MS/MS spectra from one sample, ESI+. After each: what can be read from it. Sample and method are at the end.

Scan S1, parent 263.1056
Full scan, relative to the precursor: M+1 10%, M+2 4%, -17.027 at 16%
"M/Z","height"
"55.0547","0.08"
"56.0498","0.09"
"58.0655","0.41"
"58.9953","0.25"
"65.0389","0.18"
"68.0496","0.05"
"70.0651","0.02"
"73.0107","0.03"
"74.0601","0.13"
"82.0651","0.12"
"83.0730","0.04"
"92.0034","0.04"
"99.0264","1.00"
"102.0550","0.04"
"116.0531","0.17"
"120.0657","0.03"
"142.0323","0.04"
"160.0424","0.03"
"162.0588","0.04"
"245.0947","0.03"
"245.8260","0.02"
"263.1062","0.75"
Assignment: Likely formula C10H18N2O4S ([M+H]+, ion C10H19N2O4S+). Class: Carboxylic acids and derivatives. Elutes at 99 s. Energy setting: 53.
Possible structures for C10H18N2O4S [M+H]+ (probability): CC(O)C(NC(=O)C1CSC(C)(C)N1)C(=O)O (in silico) (0.15) | none of these (0.85)
Annotated peaks: 55.0547 C4H7+ | 56.0498 C3H6N+ | 58.0655 C3H8N+ | 58.9953 C2H3S+ | 65.0389 C5H5+ | 68.0496 C4H6N+ | 74.0601 C3H8NO+ | 82.0651 C5H8N+ | 99.0264 C5H7S+ | 116.0531 C5H10NS+ | 142.0323 C6H8NOS+ | 263.1062 C10H19N2O4S+ (precursor)

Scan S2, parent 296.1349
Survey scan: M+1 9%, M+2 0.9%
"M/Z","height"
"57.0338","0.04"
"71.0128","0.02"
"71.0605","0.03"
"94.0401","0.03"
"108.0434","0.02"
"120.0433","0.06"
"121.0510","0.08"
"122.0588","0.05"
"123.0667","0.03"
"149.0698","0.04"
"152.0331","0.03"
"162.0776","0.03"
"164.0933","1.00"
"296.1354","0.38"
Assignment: Level 2: N6,N6-Dimethyladenosine | C12H17N5O4 | [M+H]+ | CN(C)c1ncnc2c1ncn2C1OC(CO)C(O)C1O A positional isomer or stereoisomer could give the same spectrum. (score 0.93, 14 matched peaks). Elutes at 96 s. Energy setting: 53.
Annotated peaks: 57.0338 C3H5O+ | 71.0128 C3H3O2+ | 71.0605 C3H7N2+ | 94.0401 C4H4N3+ | 121.0510 C5H5N4+ | 123.0667 C5H7N4+ | 162.0776 C7H8N5+ from *n1cnc2c(N(C)C)ncnc21 | 164.0933 C7H10N5+ from *n1cnc2c(N(C)C)ncnc21 | 296.1354 C12H18N5O4+ (precursor)

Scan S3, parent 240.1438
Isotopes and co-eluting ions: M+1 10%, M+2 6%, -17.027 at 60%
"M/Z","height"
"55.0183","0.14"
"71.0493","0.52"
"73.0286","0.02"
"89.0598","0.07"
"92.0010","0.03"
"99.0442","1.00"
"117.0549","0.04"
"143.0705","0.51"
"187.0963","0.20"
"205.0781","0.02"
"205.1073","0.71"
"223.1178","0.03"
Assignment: Tentative composition C9H22NO6+. Elutes at 96 s. Energy setting: 53.
Annotated peaks: 55.0183 C3H3O+ | 71.0493 C4H7O+ | 89.0598 C4H9O2+ | 99.0442 C5H7O2+ | 143.0705 C7H11O3+ (C2H11NO3 lost) | 187.0963 C9H15O4+ (2 H2O + NH3 lost) | 205.1073 C9H17O5+ (H2O + NH3 lost)

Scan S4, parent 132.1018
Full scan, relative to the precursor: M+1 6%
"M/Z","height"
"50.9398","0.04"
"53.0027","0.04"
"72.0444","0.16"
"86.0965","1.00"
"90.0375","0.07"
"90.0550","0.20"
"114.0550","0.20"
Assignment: Likely formula C6H13NO2 ([M+H]+, ion C6H14NO2+). Elutes at 96 s. Energy setting: 53.
Possible structures for C6H13NO2 [M+H]+ (probability): Leucine, CC(C)CC(N)C(=O)O (0.47) | none of these (0.53)
Annotated peaks: 53.0027 C3HO+ (C3H13NO lost) | 72.0444 C3H6NO+ (C3H8O lost) | 86.0965 C5H12N+ (CH2O2 lost) | 90.0550 C3H8NO2+ (C3H6 lost)

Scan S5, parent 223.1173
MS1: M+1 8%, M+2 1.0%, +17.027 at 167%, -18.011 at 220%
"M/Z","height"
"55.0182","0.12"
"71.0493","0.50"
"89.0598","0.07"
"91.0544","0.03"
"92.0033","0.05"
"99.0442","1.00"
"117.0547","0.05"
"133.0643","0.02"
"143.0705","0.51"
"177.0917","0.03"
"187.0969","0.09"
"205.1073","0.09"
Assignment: Likely formula C9H18O6 ([M+H]+, ion C9H19O6+). Elutes at 96 s. Energy setting: 53.
Annotated peaks: 55.0182 C3H3O+ | 71.0493 C4H7O+ | 89.0598 C4H9O2+ | 99.0442 C5H7O2+ | 117.0547 C5H9O3+ | 143.0705 C7H11O3+ (C2H8O3 lost) | 187.0969 C9H15O4+ (2 H2O lost) | 205.1073 C9H17O5+ (H2O lost)

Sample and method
Organism or sample type: Mus musculus
Acquired on: Thermo Q Exactive Orbitrap
Preparation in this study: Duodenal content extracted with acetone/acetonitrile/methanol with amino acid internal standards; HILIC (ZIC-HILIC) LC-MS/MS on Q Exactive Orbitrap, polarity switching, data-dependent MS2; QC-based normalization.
Run details: treatment: vehicle (saline); material: duodenum intestinal content; time: 4 h after injection; treatment group: Vehicle; sample source: Intestinal content
Title: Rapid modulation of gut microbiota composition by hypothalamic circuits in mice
